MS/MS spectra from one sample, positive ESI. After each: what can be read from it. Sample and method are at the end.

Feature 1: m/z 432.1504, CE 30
239.0912 (999) "C12H15O5+ (C6H11NO6 lost)"
179.0700 (531) "C10H11O3+"
221.0806 (405) "C12H13O4+"
253.1433 (382) "C14H21O4+ (C4H5NO7 lost)"
177.0544 (276) "C10H9O3+"
130.0860 (271)
85.0281 (251) "C4H5O2+"
168.1017 (160) "C9H14NO2+"
169.1221 (114) "C10H17O2+"
240.0945 (81)
151.1115 (78) "C10H15O+"
144.1016 (77)
175.1115 (69) "C12H15O+"
193.0856 (65) "C11H13O3+"
60.0805 (63)
257.0467 (46)
153.0545 (41) "C8H9O3+"
114.0659 (38)
180.0734 (38)
312.2168 (37)
123.1165 (37)
222.0843 (36)
147.0438 (36)
136.0754 (36)
167.0162 (31)
298.2010 (26)
141.0181 (24)
203.1065 (23)
Interpretation: Ion formula C18H26NO11+; adduct and structure open. Likely class: Organooxygen compounds. Confidence 0.99.

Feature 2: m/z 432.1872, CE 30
175.1121 (999) "C12H15O+"
141.0185 (95) "C6H5O4+"
203.1070 (85) "C13H15O2+"
157.1015 (75) "C12H13+"
250.0393 (71)
290.0342 (41)
379.1395 (39)
145.1016 (36)
130.0653 (34)
119.0856 (33)
361.1294 (32)
159.0292 (31)
274.0397 (29)
232.0288 (27)
85.0286 (24)
114.0663 (22)
275.0426 (16)
257.0476 (16)
256.0915 (16)
315.1238 (16)
268.0496 (15)
269.0932 (14)
89.0599 (13)
256.0290 (11)
Interpretation: C19H30NO10+; most likely C19H26O10 as [M+NH4]+. No structure assigned. Confidence 0.96.

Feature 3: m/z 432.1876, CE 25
175.1123 (999) "C12H15O+"
397.1498 (288) "C19H25O9+ (H2O + NH3 lost)"
379.1399 (231) "C19H23O8+ (2 H2O + NH3 lost)"
361.1287 (151) "C19H21O7+ (H9NO3 lost)"
203.1073 (115) "C13H15O2+"
141.0186 (105) "C6H5O4+"
157.1018 (94) "C12H13+"
372.0395 (83)
250.0396 (66)
145.1014 (55) "C11H13+"
391.0114 (49)
159.0290 (49) "C6H7O5+"
130.0655 (45)
256.0943 (43)
343.1187 (38)
184.0534 (36)
256.0147 (33)
119.0858 (30)
331.0328 (29)
274.0395 (28)
290.0349 (27)
232.0287 (27)
390.0510 (24)
274.9995 (22)
328.0502 (21)
257.0485 (21)
275.0429 (21)
193.1226 (20)
Interpretation: C19H30NO10+; most likely C19H26O10 as [M+NH4]+. No structure assigned. Confidence 0.93.

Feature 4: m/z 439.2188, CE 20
256.1293 (999) "C11H18N3O4+ (C9H13NO3 lost)"
72.0810 (493) "C4H10N+"
265.1547 (205) "C14H21N2O3+ (C6H10N2O4 lost)"
274.1393 (152) "C11H20N3O5+ (C9H11NO2 lost)"
175.0714 (44) "C6H11N2O4+"
166.0863 (37)
213.1232 (29)
228.1341 (25)
263.1761 (23)
246.1450 (21)
263.1253 (21)
157.0607 (19)
383.1403 (19)
421.2097 (18)
187.1078 (18)
178.2151 (17)
211.1084 (16)
147.0766 (16)
267.9973 (16)
434.8652 (16)
86.8729 (16)
436.2843 (15)
251.8985 (15)
204.7826 (14)
381.7031 (14)
252.0618 (14)
304.9048 (14)
131.1340 (14)
Interpretation: C20H31N4O7+; most likely C20H30N4O7 as [M+H]+. No structure assigned. Confidence 0.97.
Chance of each structure for C20H30N4O7 [M+H]+: CC(C)C(NC(=O)C(CO)NC(=O)C(N)CO)C(=O)NC(Cc1ccccc1)C(=O)O (in silico) 18%; CC(C)C(N)C(=O)NC(CO)C(=O)NC(CO)C(=O)NC(Cc1ccccc1)C(=O)O (in silico) 3%; other 79%

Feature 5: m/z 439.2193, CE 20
256.1298 (999) "C11H18N3O4+ (C9H13NO3 lost)"
72.0811 (515) "C4H10N+"
274.1402 (171) "C11H20N3O5+ (C9H11NO2 lost)"
265.1552 (126) "C14H21N2O3+ (C6H10N2O4 lost)"
263.0918 (56) "C14H15O5+ (C6H16N4O2 lost)"
178.2266 (54)
211.1086 (44) "C10H15N2O3+"
263.1272 (42)
175.0719 (42) "C6H11N2O4+"
166.0865 (38)
298.2292 (34)
412.0319 (34)
304.0749 (33)
279.1761 (32)
352.9743 (31)
291.7030 (30)
393.4299 (29)
348.7105 (28)
334.0809 (26)
78.0374 (16)
Interpretation: C20H31N4O7+; most likely C20H30N4O7 as [M+H]+. No structure assigned. Confidence 0.97.
Chance of each structure for C20H30N4O7 [M+H]+: CC(C)C(NC(=O)C(CO)NC(=O)C(N)CO)C(=O)NC(Cc1ccccc1)C(=O)O (in silico) 18%; CC(C)C(N)C(=O)NC(CO)C(=O)NC(CO)C(=O)NC(Cc1ccccc1)C(=O)O (in silico) 3%; other 79%

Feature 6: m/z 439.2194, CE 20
256.1295 (999) "C11H18N3O4+ (C9H13NO3 lost)"
72.0811 (477) "C4H10N+"
274.1403 (181) "C11H20N3O5+ (C9H11NO2 lost)"
265.1548 (164) "C14H21N2O3+ (C6H10N2O4 lost)"
175.0717 (74) "C6H11N2O4+"
263.1760 (47) "C15H23N2O2+ (C5H8N2O5 lost)"
263.0908 (41)
166.0865 (38)
359.1857 (29)
211.1082 (29)
247.1168 (28)
246.1451 (27)
228.1347 (27)
176.0450 (27)
229.1191 (26)
263.1250 (26)
340.0338 (25)
303.6959 (25)
245.1543 (25)
285.7202 (25)
378.0912 (25)
326.8978 (24)
74.0775 (15)
Interpretation: C20H31N4O7+; most likely C20H30N4O7 as [M+H]+. No structure assigned. Confidence 0.98.
Chance of each structure for C20H30N4O7 [M+H]+: CC(C)C(NC(=O)C(CO)NC(=O)C(N)CO)C(=O)NC(Cc1ccccc1)C(=O)O (in silico) 18%; CC(C)C(N)C(=O)NC(CO)C(=O)NC(CO)C(=O)NC(Cc1ccccc1)C(=O)O (in silico) 3%; other 79%

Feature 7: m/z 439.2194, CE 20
256.1298 (999) "C11H18N3O4+ (C9H13NO3 lost)"
72.0811 (438) "C4H10N+"
274.1404 (251) "C11H20N3O5+ (C9H11NO2 lost)"
265.1550 (182) "C14H21N2O3+ (C6H10N2O4 lost)"
175.0717 (92) "C6H11N2O4+"
263.0918 (65) "C14H15O5+ (C6H16N4O2 lost)"
263.1274 (65) "C15H19O4+ (C5H12N4O3 lost)"
263.1760 (63) "C15H23N2O2+ (C5H8N2O5 lost)"
439.2177 (50) "C20H31N4O7+ (precursor)"
421.2119 (44)
263.1119 (44)
69.9118 (44)
166.0868 (41) "C9H12NO2+"
273.1758 (38)
185.0927 (38)
199.1478 (36)
359.8999 (36)
260.0089 (35)
205.2445 (24)
115.0715 (20)
Interpretation: C20H31N4O7+; most likely C20H30N4O7 as [M+H]+. No structure assigned. Confidence 0.98.
Chance of each structure for C20H30N4O7 [M+H]+: CC(C)C(NC(=O)C(CO)NC(=O)C(N)CO)C(=O)NC(Cc1ccccc1)C(=O)O (in silico) 18%; CC(C)C(N)C(=O)NC(CO)C(=O)NC(CO)C(=O)NC(Cc1ccccc1)C(=O)O (in silico) 3%; other 79%

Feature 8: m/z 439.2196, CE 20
256.1295 (999) "C11H18N3O4+ (C9H13NO3 lost)"
72.0810 (505) "C4H10N+"
265.1549 (205) "C14H21N2O3+ (C6H10N2O4 lost)"
274.1400 (165) "C11H20N3O5+ (C9H11NO2 lost)"
263.1759 (106) "C15H23N2O2+ (C5H8N2O5 lost)"
263.0903 (71)
175.0714 (48) "C6H11N2O4+"
263.1268 (38)
223.9225 (27)
279.7907 (26)
68.9481 (25)
166.0868 (25)
211.1074 (24)
424.0628 (23)
363.0769 (23)
381.6856 (20)
62.9088 (15)
Interpretation: C20H31N4O7+; most likely C20H30N4O7 as [M+H]+. No structure assigned. Confidence 0.99.
Chance of each structure for C20H30N4O7 [M+H]+: CC(C)C(NC(=O)C(CO)NC(=O)C(N)CO)C(=O)NC(Cc1ccccc1)C(=O)O (in silico) 18%; CC(C)C(N)C(=O)NC(CO)C(=O)NC(CO)C(=O)NC(Cc1ccccc1)C(=O)O (in silico) 3%; other 79%

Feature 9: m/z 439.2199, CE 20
256.1298 (999) "C11H18N3O4+ (C9H13NO3 lost)"
72.0811 (479) "C4H10N+"
265.1554 (174) "C14H21N2O3+ (C6H10N2O4 lost)"
274.1400 (160) "C11H20N3O5+ (C9H11NO2 lost)"
175.0720 (97) "C6H11N2O4+"
178.2275 (64)
263.1764 (51) "C15H23N2O2+ (C5H8N2O5 lost)"
166.0868 (44) "C9H12NO2+"
439.2161 (42) "C20H31N4O7+ (precursor)"
211.1079 (31)
310.6961 (26)
258.8590 (26)
254.9745 (25)
164.1016 (25)
431.4368 (24)
343.1858 (23)
354.9034 (23)
329.9109 (22)
310.1713 (22)
177.9126 (22)
310.8918 (22)
361.8189 (21)
138.1714 (19)
80.9846 (14)
Interpretation: C20H31N4O7+; most likely C20H30N4O7 as [M+H]+. No structure assigned. Confidence 0.97.
Chance of each structure for C20H30N4O7 [M+H]+: CC(C)C(NC(=O)C(CO)NC(=O)C(N)CO)C(=O)NC(Cc1ccccc1)C(=O)O (in silico) 18%; CC(C)C(N)C(=O)NC(CO)C(=O)NC(CO)C(=O)NC(Cc1ccccc1)C(=O)O (in silico) 3%; other 79%

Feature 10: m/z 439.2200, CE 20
256.1297 (999) "C11H18N3O4+ (C9H13NO3 lost)"
72.0811 (444) "C4H10N+"
274.1402 (150) "C11H20N3O5+ (C9H11NO2 lost)"
265.1547 (132) "C14H21N2O3+ (C6H10N2O4 lost)"
175.0717 (70) "C6H11N2O4+"
263.1760 (51) "C15H23N2O2+ (C5H8N2O5 lost)"
211.1087 (38)
406.1264 (31)
365.6784 (30)
213.1240 (29)
439.2139 (28)
166.0861 (28)
247.9137 (27)
238.7953 (26)
119.1494 (26)
280.3399 (26)
102.9728 (23)
398.9330 (23)
259.2633 (23)
171.0237 (15)
Interpretation: C20H31N4O7+; most likely C20H30N4O7 as [M+H]+. No structure assigned. Confidence 0.97.
Chance of each structure for C20H30N4O7 [M+H]+: CC(C)C(NC(=O)C(CO)NC(=O)C(N)CO)C(=O)NC(Cc1ccccc1)C(=O)O (in silico) 18%; CC(C)C(N)C(=O)NC(CO)C(=O)NC(CO)C(=O)NC(Cc1ccccc1)C(=O)O (in silico) 3%; other 79%

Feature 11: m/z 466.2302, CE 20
202.0825 (999) "C7H12N3O4+"
301.1510 (559) "C12H21N4O5+ (C9H11NO2 lost)"
265.1550 (276) "C14H21N2O3+"
256.1295 (80) "C11H18N3O4+"
273.1561 (76) "C11H21N4O4+ (C10H11NO3 lost)"
403.1980 (41) "C20H27N4O5+ (CH5NO2 lost)"
72.0810 (40) "C4H10N+"
185.0559 (33)
466.2301 (33) "C21H32N5O7+ (precursor)"
448.2193 (18)
166.0864 (15)
290.1390 (13)
449.2032 (11)
Interpretation: C21H32N5O7+; most likely C21H31N5O7 as [M+H]+. No structure assigned. Confidence 0.94.
Chance of each structure for C21H31N5O7 [M+H]+: CC(C)C(NC(=O)C(CC(N)=O)NC(=O)C(N)CO)C(=O)NC(Cc1ccccc1)C(=O)O (in silico) 22%; other 78%

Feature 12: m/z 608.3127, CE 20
415.2534 (999) "C18H39O10+ (C6H11NO6 lost)"
133.0859 (352) "C6H13O3+"
89.0599 (194) "C4H9O2+"
177.1121 (154) "C8H17O4+"
221.1379 (57) "C10H21O5+"
178.2272 (47)
327.2018 (34)
371.2277 (34)
608.3090 (27) "C24H50NO16+ (precursor)"
283.1744 (26)
309.1912 (22)
131.0700 (18)
305.8811 (16)
299.3130 (15)
192.9537 (15)
76.9663 (15)
167.8409 (14)
252.8016 (14)
442.4810 (14)
162.8409 (14)
475.1875 (14)
233.0752 (13)
574.8915 (13)
66.9780 (13)
188.0879 (13)
190.8649 (13)
327.8791 (13)
301.3591 (12)
Interpretation: C24H50NO16+; most likely C24H46O16 as [M+NH4]+. No structure assigned. Confidence 0.91.
Chance of each structure for C24H46O16 [M+NH4]+: O=C(O)C1OC(OCCOCCOCCOCCOCCOCCOCCOCCOCCO)C(O)C(O)C1O (in silico) 18%; other 82%

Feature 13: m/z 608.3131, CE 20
415.2538 (999) "C18H39O10+ (C6H11NO6 lost)"
133.0860 (352) "C6H13O3+"
89.0599 (202) "C4H9O2+"
177.1119 (156) "C8H17O4+"
178.2269 (48)
327.2007 (44)
221.1385 (37)
371.2288 (36)
608.3107 (25) "C24H50NO16+ (precursor)"
309.1909 (23)
600.8422 (22)
239.1498 (22)
487.3313 (22)
283.1747 (22)
152.1341 (21)
124.9242 (21)
492.3889 (21)
548.4935 (21)
54.9496 (20)
225.8670 (19)
243.9837 (18)
172.1686 (17)
268.1414 (15)
432.2914 (13)
125.8717 (13)
Interpretation: C24H50NO16+; most likely C24H46O16 as [M+NH4]+. No structure assigned. Likely class: Organooxygen compounds. Confidence 0.91.
Chance of each structure for C24H46O16 [M+NH4]+: O=C(O)C1OC(OCCOCCOCCOCCOCCOCCOCCOCCOCCO)C(O)C(O)C1O (in silico) 18%; other 82%

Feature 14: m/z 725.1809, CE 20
374.0850 (999) "C16H17NNaO8+"
198.0528 (723) "C10H9NNaO2+"
373.1035 (35)
199.0216 (28)
391.1139 (22)
Interpretation: Ion formula C32H34N2NaO16+; adduct and structure open. Confidence 0.92.

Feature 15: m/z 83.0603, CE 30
83.0603 (999) "C4H7N2+ (precursor)"
56.0499 (803) "C3H6N+ (HCN lost)"
74.0965 (103)
74.0601 (26)
59.0495 (11)
66.0340 (10)
Interpretation: C4H7N2+; most likely C4H6N2 as [M+H]+. No structure assigned. Confidence 0.91.
Chance of each structure for C4H6N2 [M+H]+: Fomepizole, Cc1cn[nH]c1 44%; 4-methylimidazole, Cc1cnc[nH]1 4%; other 52%

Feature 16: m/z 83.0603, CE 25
83.0603 (999) "C4H7N2+ (precursor)"
56.0499 (819) "C3H6N+ (HCN lost)"
74.0965 (97)
74.0601 (26)
73.0648 (12)
66.0340 (10)
Interpretation: C4H7N2+; most likely C4H6N2 as [M+H]+. No structure assigned. Confidence 0.91.
Chance of each structure for C4H6N2 [M+H]+: Fomepizole, Cc1cn[nH]c1 44%; 4-methylimidazole, Cc1cnc[nH]1 4%; other 52%

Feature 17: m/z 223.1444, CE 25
223.1443 (999) "C12H19N2O2+ (precursor)"
177.1388 (81) "C11H17N2+ (CH2O2 lost)"
109.0763 (35) "C6H9N2+ (C6H10O2 lost)"
176.9807 (11)
149.0234 (11)
163.0755 (11) "C10H11O2+ (C2H8N2 lost)"
108.0683 (10) "C6H8N2+•"
177.0912 (10) "C11H13O2+ (CH6N2 lost)"
200.9188 (9)
177.1021 (9) "C10H13N2O+ (C2H6O lost)"
155.9747 (8)
199.9969 (8)
84.9598 (8)
177.9567 (7)
205.0861 (6)
107.0856 (5) "C8H11+ (C4H8N2O2 lost)"
Interpretation: Ion formula C12H19N2O2+; adduct and structure open. Confidence 1.00.

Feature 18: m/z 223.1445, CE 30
223.1443 (999) "C12H19N2O2+ (precursor)"
177.1388 (219) "C11H17N2+ (CH2O2 lost)"
109.0762 (98) "C6H9N2+ (C6H10O2 lost)"
108.0684 (43) "C6H8N2+•"
176.9809 (23)
135.0919 (23) "C8H11N2+ (C4H8O2 lost)"
149.0235 (16)
84.9598 (15)
93.0575 (13)
155.9748 (12)
200.9187 (10)
177.0911 (10) "C11H13O2+ (CH6N2 lost)"
177.9565 (10)
177.1024 (9) "C10H13N2O+ (C2H6O lost)"
107.0856 (8)
93.0700 (8)
132.9587 (8)
163.0755 (8)
135.0805 (8)
137.9641 (8)
120.0684 (8)
131.0492 (8)
81.0700 (6)
56.9649 (6)
121.0761 (6)
121.0650 (6)
94.0653 (5)
Interpretation: Ion formula C12H19N2O2+; adduct and structure open. Confidence 1.00.

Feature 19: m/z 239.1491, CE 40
89.0599 (999) "C4H9O2+ (C6H14O4 lost)"
198.0238 (73)
234.0199 (72)
56.9648 (64)
208.0425 (60)
70.0651 (53)
84.9597 (45)
197.0273 (41)
133.0858 (29)
135.0201 (29)
81.0698 (28)
170.0104 (27)
114.0663 (27)
218.9293 (27)
105.0697 (26)
85.0284 (26)
67.0542 (26)
79.0542 (25)
208.9446 (25)
162.0367 (24)
178.2272 (23)
155.0856 (23)
119.0854 (23)
135.0074 (23)
220.9511 (21)
120.0806 (21)
107.0702 (21)
91.0541 (20)
Interpretation: C10H23O6+; most likely C10H22O6 as [M+H]+. No structure assigned. Confidence 0.97.
Chance of each structure for C10H22O6 [M+H]+: pentaethylene glycol, OCCOCCOCCOCCOCCO 43%; other 57%

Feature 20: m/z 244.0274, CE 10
244.0275 (999) "C9H10NO5S+ (precursor)"
164.0706 (230) "C9H10NO2+ (SO3 lost)"
165.0739 (18)
225.1123 (8)
Interpretation: C9H10NO5S+; most likely C9H9NO5S as [M+H]+. No structure assigned. Likely class: Organic sulfuric acids and derivatives. Confidence 0.99.
Chance of each structure for C9H9NO5S [M+H]+: O=C1CCc2cc(OS(=O)(=O)O)ccc2N1 (in silico) 16%; other 84%

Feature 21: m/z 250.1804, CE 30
58.0653 (999) "C3H8N+ (C12H16O2 lost)"
147.0441 (218)
226.9268 (75)
207.9823 (50)
194.1258 (40)
224.9262 (36)
134.0606 (30)
166.1222 (29)
198.9231 (28)
189.9720 (28)
119.0492 (27)
201.0501 (26)
227.0217 (25)
208.9434 (24)
199.9223 (24)
227.9244 (22)
199.0281 (22)
208.0065 (22)
140.1392 (22)
56.9650 (21)
112.8659 (21)
81.0699 (20)
232.0957 (19)
145.9471 (17)
54.9958 (13)
Interpretation: C15H24NO2+; most likely C15H23NO2 as [M+H]+. No structure assigned. Confidence 0.93.
Chance of each structure for C15H23NO2 [M+H]+: N,O-Desmethyltramadol, CN(C)CC1CCCCC1(O)c1cccc(O)c1 43%; COc1cccc(C2(O)CCCC2CN(C)C)c1 3%; other 54%

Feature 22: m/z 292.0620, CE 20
292.0620 (999) "C12H15NNaO4S+ (precursor)"
186.0199 (593) "C5H9NNaO3S+ (C7H6O lost)"
232.9985 (97)
251.0096 (96)
249.0413 (82)
129.0315 (80) "C7H6NaO+ (C5H9NO3S lost)"
206.0113 (72)
232.0824 (56)
207.0091 (37) "C8H8NaO3S+ (C4H7NO lost)"
152.0323 (29) "C5H7NNaO3+ (C7H8OS lost)"
248.0343 (28)
274.1081 (26)
250.0392 (25)
269.0576 (25)
107.0493 (25) "C7H7O+ (C5H8NNaO3S lost)"
250.0249 (23)
204.0464 (21)
232.0290 (21)
269.0321 (19)
176.1073 (19)
230.0248 (19)
177.0550 (19)
130.0653 (17)
268.8730 (17)
269.1057 (17)
250.0521 (16)
251.0238 (15)
205.0037 (15)
Interpretation: C12H15NNaO4S+; most likely C12H15NO4S as [M+Na]+. No structure assigned. Confidence 0.96.
Chance of each structure for C12H15NO4S [M+Na]+: CC(=O)NC(CSCc1ccc(O)cc1)C(=O)O 17%; CC(=O)NC(CSCc1ccccc1O)C(=O)O (in silico) 3%; other 80%

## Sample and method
Organism listed for the study: Homo sapiens
Dataset: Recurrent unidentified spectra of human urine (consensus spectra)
